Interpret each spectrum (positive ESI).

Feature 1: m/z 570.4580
top [70-100%]: 89.0597 [C4H9O2+] | high [30-70%]: 133.0858 [C6H13O3+] | mid [10-30%]: 85.1013 [C6H13+], 177.1123 [C8H17O4+] | low [0-10%]: 87.0441 [C4H7O2+], 93.0700 [C7H9+], 107.0851 [C8H11+], 109.1011 [C8H13+], 117.0910 [C6H13O2+], 135.1169 [C10H15+], 151.1116 [C10H15O+], 271.2630 [C17H35O2+], 371.2283 [C16H35O9+], 553.4321 [C29H61O9+]
Result: Likely formula C29H60O9 ([M+NH4]+, ion C29H64NO9+). Class: Organooxygen compounds. Estimated probability 0.95. Eluted at 11.1 min.
Candidates for C29H60O9 [M+NH4]+, with the chance of each: CCCCCCCCCCCCCOCCOCCOCCOCCOCCOCCOCCOCCO: 30% | CC(C)CCCCCCCCCCOCCOCCOCCOCCOCCOCCOCCOCCO: 7% | other: 63%

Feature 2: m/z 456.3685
top [70-100%]: 109.1012 [C8H13+], 172.1330 [C9H18NO2+], 173.1173 [C9H17O3+] | high [30-70%]: 81.0698 [C6H9+], 95.0855 [C7H11+], 155.1063 [C9H15O2+], 257.2108 [C15H29O3+] | mid [10-30%]: 83.0854 [C6H11+], 93.0696 [C7H9+], 119.0854 [C9H11+], 121.1010 [C9H13+], 133.1010 [C10H13+], 151.1113 [C10H15O+], 229.1790 [C13H25O3+]
Result: Best ion formula, uncertain: C26H50NO5+. Estimated probability 0.87. Eluted at 11.1 min.

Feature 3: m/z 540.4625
top [70-100%]: 228.1960 [C13H26NO2+] | high [30-70%]: 95.0855 [C7H11+], 175.1482 [C13H19+], 193.1587 [C13H21O+] | mid [10-30%]: 81.0701 [C6H9+], 83.0857 [C6H11+], 97.1011 [C7H13+], 109.1012 [C8H13+], 133.1012 [C10H13+], 211.1692 [C13H23O2+] | low [0-10%]: 119.0857 [C9H11+], 147.1171 [C11H15+], 151.1480 [C11H19+], 210.1852 [C13H24NO+]
Result: Best ion formula, uncertain: C32H62NO5+. Estimated probability 0.76. Eluted at 12.7 min.

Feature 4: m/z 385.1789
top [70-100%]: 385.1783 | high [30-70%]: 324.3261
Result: No confident match or formula. Eluted at 12.6 min.

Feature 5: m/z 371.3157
top [70-100%]: 111.0440 [C6H7O2+], 129.0545 [C6H9O3+], 147.0651 [C6H11O4+] | high [30-70%]: 101.0597 [C5H9O2+] | low [0-10%]: 83.0492 [C5H7O+]
Result: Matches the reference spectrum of Di(2-ethylhexyl) adipate. Formula C22H42O4, ion [M+H]+, structure CCCCC(CC)COC(=O)CCCCC(=O)OCC(CC)CCCC. (Lipids and lipid-like molecules / Fatty Acyls). Eluted at 11.9 min.

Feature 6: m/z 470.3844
top [70-100%]: 257.2109 [C15H29O3+] | mid [10-30%]: 95.0855 [C7H11+], 109.1010 [C8H13+] | low [0-10%]: 81.0701 [C6H9+], 83.0856 [C6H11+], 85.1013 [C6H13+], 93.0699 [C7H9+], 107.0855 [C8H11+], 135.1165 [C10H15+], 158.1174 [C8H16NO2+], 161.1324 [C12H17+], 196.1696 [C12H22NO+], 199.1688 [C12H23O2+], 285.2420 [C17H33O3+]
Result: Best ion formula, uncertain: C27H52NO5+. Estimated probability 0.72. Eluted at 11.4 min.

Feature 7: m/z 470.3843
top [70-100%]: 93.0698 [C7H9+], 109.1011 [C8H13+], 133.1011 [C10H13+], 135.1167 [C10H15+], 151.1117 [C10H15O+], 172.1331 [C9H18NO2+], 173.1172 [C9H17O3+] | high [30-70%]: 95.0855 [C7H11+], 107.0855 [C8H11+], 155.1066 [C9H15O2+], 191.1792 [C14H23+] | mid [10-30%]: 81.0700 [C6H9+], 119.0855 [C9H11+], 121.1011 [C9H13+]
Result: Best ion formula, uncertain: C27H52NO5+. Estimated probability 0.84. Eluted at 11.0 min.

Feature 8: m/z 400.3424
top [70-100%]: 135.1167 [C10H15+], 191.1642 [C10H23O3+] | high [30-70%]: 81.0701 [C6H9+], 93.0699 [C7H9+], 95.0856 [C7H11+], 107.0855 [C8H11+], 109.1012 [C8H13+], 115.1117 [C7H15O+], 133.1010 [C10H13+], 175.1481 [C13H19+], 193.1585 [C13H21O+], 196.1695 [C12H22NO+], 210.1852 [C13H24NO+], 214.1801 [C12H24NO2+]
Result: Best ion formula, uncertain: C23H46NO4+. Estimated probability 0.90. Eluted at 11.1 min.

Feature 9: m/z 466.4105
top [70-100%]: 89.0597 | mid [10-30%]: 85.1013 [C6H13+], 107.0702 [C4H11O3+], 131.1066 [C7H15O2+], 243.1747, 257.2473, 315.2889 | low [0-10%]: 87.0439 [C4H7O2+], 95.0854 [C7H11+], 97.1010 [C7H13+], 133.0861, 210.1852 [C13H24NO+], 449.3827 [C25H53O6+], 466.4037
Result: Likely formula C25H52O6 ([M+NH4]+, ion C25H56NO6+). Class: Organooxygen compounds. Estimated probability 0.93. Eluted at 11.5 min.
Candidates for C25H52O6 [M+NH4]+, with the chance of each: CCCCCCCCCCCCOCCOCCOCC(C)OCC(C)OCC(C)O (in silico): 11% | CCCCCCCCCCCCOCC(C)OCC(C)OCC(C)OCCOCCO: 6% | other: 83%

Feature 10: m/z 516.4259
top [70-100%]: 299.2582 [C18H35O3+] | high [30-70%]: 81.0700 [C6H9+], 97.1013 [C7H13+], 109.1013 [C8H13+], 245.2265 [C18H29+], 263.2374 [C18H31O+], 281.2478 [C18H33O2+], 313.2731 [C19H37O3+] | mid [10-30%]: 83.0858 [C6H11+], 95.0854 [C7H11+], 111.1165 [C8H15+], 121.1012 [C9H13+], 123.1167 [C9H15+], 173.1175 [C9H17O3+]
Result: Likely formula C29H54O6 ([M+NH4]+, ion C29H58NO6+). Estimated probability 0.97. Eluted at 12.4 min.

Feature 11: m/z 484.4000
top [70-100%]: 257.2112 [C15H29O3+], 285.2422 [C17H33O3+], 313.2737 [C19H37O3+] | high [30-70%]: 95.0855 [C7H11+], 109.1011 [C8H13+], 154.1226 [C9H16NO+] | mid [10-30%]: 81.0701 [C6H9+], 83.0857 [C6H11+], 85.1012 [C6H13+], 93.0698 [C7H9+], 97.1010 [C7H13+], 107.0855 [C8H11+], 123.1166 [C9H15+], 133.1013 [C10H13+]
Result: Best ion formula, uncertain: C28H54NO5+. Estimated probability 0.82. Eluted at 11.7 min.

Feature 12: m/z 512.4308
top [70-100%]: 228.1960 [C13H26NO2+] | high [30-70%]: 95.0855 [C7H11+], 109.1012 [C8H13+], 175.1481 [C13H19+], 193.1586 [C13H21O+] | mid [10-30%]: 81.0700 [C6H9+], 83.0856 [C6H11+], 97.1012 [C7H13+], 133.1010 [C10H13+], 147.1167 [C11H15+], 200.1643 [C11H22NO2+], 211.1696 [C13H23O2+], 285.2420 [C17H33O3+], 313.2731 [C19H37O3+]
Result: Best ion formula, uncertain: C30H58NO5+. Estimated probability 0.88. Eluted at 11.9 min.

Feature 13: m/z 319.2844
top [70-100%]: 89.0597 | mid [10-30%]: 85.1012 [C6H13+], 133.0858, 151.0964 [C6H15O4+] | low [0-10%]: 107.0702 [C4H11O3+]
Result: C18H38O4, [M+H]+: Triethylene Glycol Monododecyl Ether or an isomer (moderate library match). CCCCCCCCCCCCOCCOCCOCCO Chain isomers are possible. Eluted at 10.9 min.

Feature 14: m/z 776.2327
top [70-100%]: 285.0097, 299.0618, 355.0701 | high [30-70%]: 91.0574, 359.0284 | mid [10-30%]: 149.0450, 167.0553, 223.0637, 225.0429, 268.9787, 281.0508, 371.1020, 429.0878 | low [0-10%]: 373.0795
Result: Unassigned. Eluted at 12.6 min.

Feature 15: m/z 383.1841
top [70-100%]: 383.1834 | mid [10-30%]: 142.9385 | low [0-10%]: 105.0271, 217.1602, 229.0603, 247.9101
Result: Not annotated. Eluted at 12.5 min.

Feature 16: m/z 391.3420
top [70-100%]: 89.0597 | high [30-70%]: 133.0855 | mid [10-30%]: 85.1012 [C6H13+], 195.1229 [C8H19O5+] | low [0-10%]: 81.0696 [C6H9+], 83.0857 [C6H11+], 107.0854 [C8H11+], 109.1014 [C8H13+], 149.0237, 151.0963 [C6H15O4+], 177.1113, 248.1646
Result: The ion is C22H47O5+. Class: Organooxygen compounds. Estimated probability 1.00. Eluted at 11.4 min.

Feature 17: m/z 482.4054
top [70-100%]: 89.0597 | high [30-70%]: 133.0858, 283.1750 [C12H27O7+] | mid [10-30%]: 85.1013 [C6H13+], 177.1121, 465.3783 [C25H53O7+]
Result: Likely formula C25H52O7 ([M+NH4]+, ion C25H56NO7+). Class: Organooxygen compounds. Estimated probability 0.99. Eluted at 10.9 min.
Candidates for C25H52O7 [M+NH4]+, with the chance of each: CCCCCCCCCCCCCOCCOCCOCCOCCOCCOCCO: 30% | CC(C)CCCCCCCCCCOCCOCCOCCOCCOCCOCCO: 9% | other: 61%

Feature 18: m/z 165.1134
top [70-100%]: 148.0868 [C8H10N3+], 165.1134 [C8H13N4+ (precursor)] | high [30-70%]: 83.0605 [C4H7N2+], 107.0603 [C6H7N2+] | mid [10-30%]: 124.0869 [C6H10N3+] | low [0-10%]: 123.0916 [C7H11N2+]
Result: The ion is C8H13N4+. Estimated probability 1.00. Eluted at 13.1 min.

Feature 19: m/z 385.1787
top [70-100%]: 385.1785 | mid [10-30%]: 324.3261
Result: Unknown. Eluted at 12.8 min.

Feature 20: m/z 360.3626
top [70-100%]: 360.3625 [C25H46N+ (precursor)] | high [30-70%]: 91.0543 [C7H7+] | mid [10-30%]: 119.0855 [C9H11+], 268.2997 [C18H38N+] | low [0-10%]: 240.2677 [C16H34N+]
Result: The ion is C25H46N+. Class: Benzene and substituted derivatives. Estimated probability 1.00. Eluted at 13.0 min.

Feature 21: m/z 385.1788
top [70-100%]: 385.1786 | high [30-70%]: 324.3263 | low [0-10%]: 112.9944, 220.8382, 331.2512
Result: Unassigned. Eluted at 13.0 min.

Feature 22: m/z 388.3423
top [70-100%]: 129.0545 [C6H9O3+], 147.0650 [C6H11O4+] | high [30-70%]: 101.0597 [C5H9O2+], 111.0440 [C6H7O2+] | low [0-10%]: 83.0492 [C5H7O+], 259.1903 [C14H27O4+]
Result: The ion is C22H46NO4+. Class: Fatty Acyls. Estimated probability 1.00. Eluted at 11.9 min.

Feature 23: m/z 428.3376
top [70-100%]: 126.0915 [C7H12NO+] | high [30-70%]: 98.0965 [C6H12N+], 257.2115 [C15H29O3+] | mid [10-30%]: 81.0700 [C6H9+], 85.0647 [C5H9O+], 89.0595, 93.0698 [C7H9+], 95.0855 [C7H11+], 107.0854 [C8H11+], 121.1011 [C9H13+], 133.1009 [C10H13+], 135.1170 [C10H15+], 205.1592 [C14H21O+], 428.3327 [C24H46NO5+ (precursor)]
Result: Best ion formula, uncertain: C24H46NO5+. Estimated probability 0.57. Eluted at 11.2 min.

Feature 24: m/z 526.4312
top [70-100%]: 89.0597, 133.0858 | high [30-70%]: 327.2012 [C14H31O8+] | mid [10-30%]: 177.1122 | low [0-10%]: 81.0701 [C6H9+], 85.1013 [C6H13+], 93.0699 [C7H9+], 95.0855 [C7H11+], 107.0855 [C8H11+], 109.1012 [C8H13+], 121.1009 [C9H13+], 200.1645 [C11H22NO2+], 283.1758 [C12H27O7+]
Result: Likely formula C27H56O8 ([M+NH4]+, ion C27H60NO8+). Class: Organooxygen compounds. Estimated probability 0.95. Eluted at 11.0 min.
Candidates for C27H56O8 [M+NH4]+, with the chance of each: CCCCCCCCCCCCCOCCOCCOCCOCCOCCOCCOCCO: 19% | CCCCCCCCCCCC(C)OCCOCCOCCOCCOCCOCCOCCO (in silico): 10% | other: 71%

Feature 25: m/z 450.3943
top [70-100%]: 186.1487 [C10H20NO2+] | high [30-70%]: 154.1224 [C9H16NO+] | low [0-10%]: 95.0854 [C7H11+], 109.1011 [C8H13+], 137.0957 [C9H13O+]
Result: The ion is C28H52NO3+. Class: Fatty Acyls. Estimated probability 1.00. Eluted at 12.1 min.

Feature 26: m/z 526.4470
top [70-100%]: 214.1799 [C12H24NO2+] | high [30-70%]: 95.0855 [C7H11+], 161.1321 [C12H17+], 179.1429 [C12H19O+] | mid [10-30%]: 81.0701 [C6H9+], 83.0856 [C6H11+], 107.0855 [C8H11+], 109.1012 [C8H13+], 133.1009 [C10H13+], 135.1167 [C10H15+], 197.1530 [C12H21O2+], 215.1645 [C12H23O3+], 313.2746 [C19H37O3+] | low [0-10%]: 97.0646 [C6H9O+]
Result: The ion is C31H60NO5+. Estimated probability 0.97. Eluted at 12.3 min.

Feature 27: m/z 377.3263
top [70-100%]: 89.0597 | high [30-70%]: 85.1012 [C6H13+], 133.0858, 195.1225 [C8H19O5+] | low [0-10%]: 107.0702 [C4H11O3+], 151.0964 [C6H15O4+], 177.1122, 377.3245 [C21H45O5+ (precursor)]
Result: The ion is C21H45O5+. Class: Organooxygen compounds. Estimated probability 1.00. Eluted at 10.9 min.

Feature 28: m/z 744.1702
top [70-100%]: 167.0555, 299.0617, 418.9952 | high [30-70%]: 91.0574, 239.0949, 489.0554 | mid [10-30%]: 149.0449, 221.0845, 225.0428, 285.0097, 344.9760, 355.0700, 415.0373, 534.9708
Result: Not annotated. Eluted at 11.8 min.

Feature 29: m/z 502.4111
top [70-100%]: 299.2576 [C18H35O3+] | high [30-70%]: 81.0700 [C6H9+], 83.0856 [C6H11+], 95.0855 [C7H11+], 97.1012 [C7H13+], 109.1012 [C8H13+], 245.2260 [C18H29+], 263.2368 [C18H31O+], 281.2468 [C18H33O2+], 313.2743 [C19H37O3+] | mid [10-30%]: 107.0855 [C8H11+], 123.1166 [C9H15+], 133.1010 [C10H13+], 173.1173 [C9H17O3+]
Result: Likely formula C28H52O6 ([M+NH4]+, ion C28H56NO6+). Estimated probability 0.94. Eluted at 11.7 min.

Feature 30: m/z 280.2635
top [70-100%]: 81.0699 [C6H9+], 95.0854 [C7H11+], 109.1010 [C8H13+], 263.2366 [C18H31O+] | high [30-70%]: 83.0855 [C6H11+], 97.1010 [C7H13+], 123.1166 [C9H15+], 133.1009 [C10H13+], 245.2261 [C18H29+], 280.2631 [C18H34NO+ (precursor)] | mid [10-30%]: 107.0853 [C8H11+], 121.1010 [C9H13+], 135.1165 [C10H15+], 147.1166 [C11H15+]
Result: The ion is C18H34NO+. Class: Fatty Acyls. Estimated probability 0.99. Eluted at 10.9 min.

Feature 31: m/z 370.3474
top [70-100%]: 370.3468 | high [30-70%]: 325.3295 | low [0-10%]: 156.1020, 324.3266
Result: No annotation. Eluted at 12.9 min.

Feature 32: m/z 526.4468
top [70-100%]: 228.1957 [C13H26NO2+] | high [30-70%]: 95.0855 [C7H11+], 109.1012 [C8H13+], 175.1482 [C13H19+], 193.1586 [C13H21O+] | mid [10-30%]: 81.0701 [C6H9+], 83.0856 [C6H11+], 93.0700 [C7H9+], 97.1012 [C7H13+], 107.0855 [C8H11+], 119.0854 [C9H11+], 133.1010 [C10H13+], 135.1170 [C10H15+], 211.1689 [C13H23O2+]
Result: Formula only (level 4): ion C31H60NO5+; adduct uncertain. Eluted at 11.8 min.

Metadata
Source given for the study: environmental samples
Mass spectrometer: Q Exactive
Preparation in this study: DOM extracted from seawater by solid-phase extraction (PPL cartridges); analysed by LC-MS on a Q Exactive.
Method: Q Exactive LC-MS
Setting: coral reef
Material: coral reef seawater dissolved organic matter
Extract: solid-phase extraction (PPL)
Title: DOM - Curacao Coral Reef
Tags: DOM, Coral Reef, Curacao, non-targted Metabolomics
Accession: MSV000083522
